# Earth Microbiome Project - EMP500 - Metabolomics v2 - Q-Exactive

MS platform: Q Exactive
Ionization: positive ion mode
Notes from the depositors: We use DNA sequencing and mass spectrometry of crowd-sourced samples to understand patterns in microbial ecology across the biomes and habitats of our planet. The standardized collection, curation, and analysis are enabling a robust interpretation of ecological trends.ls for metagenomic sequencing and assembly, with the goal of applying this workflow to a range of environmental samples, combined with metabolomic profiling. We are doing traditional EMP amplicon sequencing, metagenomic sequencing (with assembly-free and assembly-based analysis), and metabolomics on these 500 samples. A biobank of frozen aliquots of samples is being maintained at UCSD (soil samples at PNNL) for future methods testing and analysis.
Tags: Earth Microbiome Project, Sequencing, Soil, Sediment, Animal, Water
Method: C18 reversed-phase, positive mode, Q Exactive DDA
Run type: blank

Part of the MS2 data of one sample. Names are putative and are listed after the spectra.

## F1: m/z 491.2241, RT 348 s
81.0699 24
95.0859 23
105.0335 329 C7H5O+
149.0597 999 C9H9O2+
150.0634 35
271.1151 58 C11H20NaO6+
343.0257 88
369.0421 20
369.1889 41 C17H30NaO7+
375.1382 70
491.2254 357 precursor
## F2: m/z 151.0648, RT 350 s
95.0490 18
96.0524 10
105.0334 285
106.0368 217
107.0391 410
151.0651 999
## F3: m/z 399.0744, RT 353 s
55.0547 119 C4H7+
67.0545 245 C5H7+
81.0700 97 C6H9+
83.0856 138 C6H11+
91.0540 92 C7H7+
93.0698 103 C7H9+
95.0855 97 C7H11+
97.1011 199 C7H13+
105.0333 367 C7H5O+
107.0853 135 C8H11+
109.1011 417 C8H13+
117.0699 119 C9H9+
119.0856 101 C9H11+
125.0961 290 C8H13O+
135.0803 71 C9H11O+
137.0961 71 C9H13O+
149.0596 999 C9H9O2+
163.0754 194 C10H11O2+
173.1170 95
179.0010 214 C5H7O5S+
189.1120 121
197.0118 935 C5H9O6S+
215.0224 323 C5H11O7S+
227.1279 90
267.0535 381 C9H15O7S+
285.0646 115
371.0802 335 C16H19O8S+ (loss of CO)
399.0750 715 precursor
## F4: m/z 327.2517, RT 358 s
55.0546 91 C4H7+
57.0703 149 C4H9+
67.0545 164 C5H7+
69.0703 288 C5H9+
71.0858 297 C5H11+
81.0700 321 C6H9+
83.0857 204 C6H11+
85.0650 58 C5H9O+
93.0699 88 C7H9+
95.0853 269 C7H11+
97.1011 213 C7H13+
99.0804 322 C6H11O+
105.0332 58
107.0856 97 C8H11+
109.1012 238 C8H13+
111.1170 69 C8H15+
119.0855 63 C9H11+
121.1011 78 C9H13+
123.1168 131 C9H15+
125.0960 76 C8H13O+
133.1012 123 C10H13+
137.1319 81 C10H17+
147.1173 91 C11H15+
217.1952 72
226.2162 61
263.2006 59 C17H27O2+ (loss of C2H8O2)
271.2265 127
327.2499 999 precursor
## F5: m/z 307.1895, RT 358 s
55.0183 156 C3H3O+
55.0547 199 C4H7+
57.0703 151
67.0545 294 C5H7+
69.0701 201 C5H9+
71.0858 826 C5H11+
79.0544 173 C6H7+
81.0699 535 C6H9+
93.0700 253 C7H9+
95.0855 501 C7H11+
97.0645 144 C6H9O+
99.0804 902 C6H11O+
105.0698 125 C8H9+
107.0854 244 C8H11+
109.1010 258 C8H13+
121.1011 281 C9H13+
123.0801 120 C8H11O+
125.0958 176 C8H13O+
131.0854 142 C10H11+
133.1011 134 C10H13+
135.1170 236 C10H15+
145.1011 132 C11H13+
179.1062 138 C11H15O2+
191.1061 679 C12H15O2+
209.1168 165
209.1533 158
289.1790 187 C18H25O3+ (loss of H2O)
307.1885 999 precursor
## F6: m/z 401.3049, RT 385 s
57.0339 43
67.0544 42 C5H7+
81.0701 134 C6H9+
93.0699 54 C7H9+
95.0854 81 C7H11+
105.0697 44 C8H9+
107.0854 73 C8H11+
109.1011 73 C8H13+
113.0960 72
119.0854 55 C9H11+
121.1012 74 C9H13+
133.1009 104 C10H13+
135.1169 82 C10H15+
145.1013 55 C11H13+
147.1167 118 C11H15+
157.1018 94 C12H13+
159.1170 77 C12H15+
161.1319 45 C12H17+
173.1324 61 C13H17+
175.1118 118 C12H15O+
175.1483 78 C13H19+
187.1479 71 C14H19+
189.1643 66 C14H21+
282.2792 83
347.2742 49 C26H35+ (loss of 3 H2O)
365.2835 106 C26H37O+ (loss of 2 H2O)
383.2936 123 C26H39O2+ (loss of H2O)
401.3055 999 precursor
## F7: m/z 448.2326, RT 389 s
89.0598 22
105.0335 365 C7H5O+
149.0597 551 C9H9O2+
163.0753 999 C10H11O2+
402.1699 21
## F8: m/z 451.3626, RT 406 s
57.0704 581 C4H9+
69.0701 52 C5H9+
71.0858 495 C5H11+
73.0651 40 C4H9O+
83.0856 25
85.1012 358 C6H13+
87.0441 30
89.0597 999
97.1011 38
99.1167 44 C7H15+
107.0702 26
111.1166 44 C8H15+
113.1325 21
133.0858 461
177.1119 101
283.1750 45 C12H27O7+
## F9: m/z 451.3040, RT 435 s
55.0547 80 C4H7+
57.0703 282 C4H9+
67.0545 120 C5H7+
69.0702 132 C5H9+
71.0859 168 C5H11+
81.0701 178 C6H9+
83.0857 71 C6H11+
85.1012 94 C6H13+
89.0597 298
93.0701 78 C7H9+
95.0855 250 C7H11+
97.1011 99 C7H13+
109.1015 115 C8H13+
133.0858 156
133.1013 79 C10H13+
141.0543 104 C7H9O3+
145.1010 68 C11H13+
169.0495 999 C8H9O4+
171.0658 113 C8H11O4+
179.0704 81 C10H11O3+
183.0655 143 C9H11O4+
187.1479 508 C14H19+
201.1634 98 C15H21+
373.2749 77
401.2687 552 C25H37O4+ (loss of CH6O2)
415.2853 100 C26H39O4+ (loss of 2 H2O)
419.2791 317 C25H39O5+ (loss of CH4O)
433.2941 739 C26H41O5+ (loss of H2O)
## F10: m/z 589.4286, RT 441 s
61.9736 8
63.0327 8
68.0963 8
71.0859 10 C5H11+
81.0702 38 C6H9+
83.0857 14 C6H11+
89.0602 10 C4H9O2+
93.0704 10 C7H9+
95.0858 10 C7H11+
105.0334 61 C7H5O+
163.0753 152 C10H11O2+
351.4110 10
409.3469 118
531.3884 30
552.5111 10
589.4305 999 precursor
## F11: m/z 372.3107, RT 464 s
57.0703 84 C4H9+
60.0448 251 C2H6NO+
67.0546 26 C5H7+
69.0701 50
71.0858 47 C5H11+
81.0698 32 C6H9+
83.0856 20
85.1012 40 C6H13+
88.0395 137 C3H6NO2+
90.0549 213
95.0856 39 C7H11+
97.0648 77
97.1011 31
106.0498 999 C3H8NO3+
109.1010 56 C8H13+
119.0471 27
261.7578 21
278.1878 22
372.3058 30
## F12: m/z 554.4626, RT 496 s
57.0704 233 C4H9+
69.0700 43 C5H9+
71.0858 266 C5H11+
73.0650 68 C4H9O+
83.0857 52 C6H11+
85.1012 199 C6H13+
87.0440 42 C4H7O2+
89.0597 999
97.1012 65 C7H13+
99.1168 30 C7H15+
107.0704 22 C4H11O3+
111.1168 27 C8H15+
117.0908 56 C6H13O2+
133.0858 521
177.1120 152
221.1374 23
283.1765 22
327.2005 63 C14H31O8+
343.3185 26
537.4372 49 C29H61O8+ (loss of NH3)
## F13: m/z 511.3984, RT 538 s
55.0546 370 C4H7+
57.0703 470 C4H9+
67.0544 202 C5H7+
69.0338 61 C4H5O+
69.0702 138 C5H9+
71.0858 463 C5H11+
79.0541 56 C6H7+
81.0702 322 C6H9+
83.0856 420 C6H11+
85.1013 269 C6H13+
95.0854 290 C7H11+
97.1011 999 C7H13+
107.0852 130 C8H11+
109.1009 118 C8H13+
111.1166 101 C8H15+
123.1162 97 C9H15+
125.0960 880 C8H13O+
135.0802 73 C9H11O+
137.1319 42 C10H17+
142.1087 38
143.1061 64 C8H15O2+
153.0912 80 C9H13O2+
171.1014 93 C9H15O3+
189.1119 678 C9H17O4+
227.1272 263 C12H19O4+
301.8560 44
511.3989 572 precursor

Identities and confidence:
F1 (491.2241): Ion C24H36NaO9+, likely [M+Na]+ of C24H36O9; structure open.
F2 (151.0648): No confident match or formula.
F3 (399.0744): Best formula C17H18O9S as [M+H]+; not identified further.
F4 (327.2517): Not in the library, but it fragments like FA 18:1 offset by +43.9898 = +CO2. (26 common, 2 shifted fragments) That gives C19H34O4 ([M+H]+). The link is tentative.
F5 (307.1895): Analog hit: FA 18:3;O2 | [M+H-H2O]+ | delta +13.9793 | +O -H2. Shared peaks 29, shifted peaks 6. Ion formula C18H27O4+. Treat the relationship as a lead only.
F6 (401.3049): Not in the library, but it fragments like 9-acetyl-17-hydroxy-10,14-dimethyl-20-oxahexacyclo[11.9.0.0<2,10>.0<4,9>.0<14, 19>.0<19,21>]docosane (CC(=O)C12CCCCC1CC1C3CC4OC45CC(O)CCC5(C)C3CCC12C) offset by +14.0157 = +CH2. 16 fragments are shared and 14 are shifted. Ion C26H41O3+, neutral C26H40O3. The formula is firmer than the structure.
F7 (448.2326): Tentative composition C24H34NO7+.
F8 (451.3626): The ion is C24H51O7+.
F9 (451.3040): Tentative composition C26H43O6+.
F10 (589.4286): Ion C30H62NaO9+, likely [M+Na]+ of C30H62O9; structure open. This ion alone may not settle the call.
F11 (372.3107): Formula C21H41NO4, ion [M+H]+. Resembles Ser-C18:0 (CCCCCCCCCCCCCCCCCC(=O)NC(CO)C(=O)O) but not peak for peak; possibly an isomer. The spectrum does not place double bonds or branches.
F12 (554.4626): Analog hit: Polidocanol | CCCCCCCCCCCCOCCOCCOCCOCCOCCOCCOCCOCCOCCO | [M+NH4]+ | delta -46.0055 | -CH2O2. (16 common, 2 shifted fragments) So [M+NH4]+ of C29H60O8. The formula is firmer than the structure.
F13 (511.3984): Tentative composition C30H55O6+. Class: Glycerolipids.
